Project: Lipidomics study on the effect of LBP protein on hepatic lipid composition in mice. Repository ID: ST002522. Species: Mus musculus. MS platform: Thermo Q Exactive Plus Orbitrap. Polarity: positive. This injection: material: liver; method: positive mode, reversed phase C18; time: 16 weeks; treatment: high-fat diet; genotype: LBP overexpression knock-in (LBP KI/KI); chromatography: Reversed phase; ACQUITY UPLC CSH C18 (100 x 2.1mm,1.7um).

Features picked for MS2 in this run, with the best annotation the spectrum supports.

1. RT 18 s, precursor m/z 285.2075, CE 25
> 30 % at m/z 81.071 [C6H9+] 95.086 [C7H11+] 121.102 [C9H13+] 133.102 [C10H13+] 147.118 [C11H15+] 164.922 179.144 [C12H19O+] 203.181 [C15H23+ (loss of CH6O4)] 243.160 [C13H23O4+ (loss of C3H6)] 249.185 267.198 [C16H27O3+ (loss of H2O)].
5–30 % at m/z 123.082 [C8H11O+] 123.117 [C9H15+] 239.201.
The ion is C16H29O4+.

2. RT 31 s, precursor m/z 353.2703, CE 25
> 30 % at m/z 81.071 [C6H9+] 90.977 95.086 [C7H11+] 107.086 [C8H11+] 109.102 [C8H13+] 121.102 [C9H13+] 135.117 [C10H15+] 279.234 [C18H31O2+ (loss of C3H6O2)] 306.909 353.270 [C21H37O4+ precursor].
5–30 % at m/z 80.949 149.133 [C11H17+] 233.227 243.213 [C18H27+].
The ion is C21H37O4+.

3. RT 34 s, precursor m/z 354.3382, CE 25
> 30 % at m/z 309.281 [C20H37O2+ (loss of C2H7N)] 354.338 [C22H44NO2+ precursor].
5–30 % at m/z 90.093 [C4H12NO+] 182.903 325.875.
Ion C22H44NO2+, likely [M+H]+ of C22H43NO2; structure open.
Structure candidates for C22H43NO2 [M+H]+, most likely first: 23% 2-(dimethylamino)ethyl (Z)-octadec-9-enoate, CCCCCCCCC=CCCCCCCCC(=O)OCCN(C)C; 12% 1-(dimethylamino)ethyl (Z)-octadec-9-enoate, CCCCCCCCC=CCCCCCCCC(=O)OC(C)N(C)C; 65% not listed
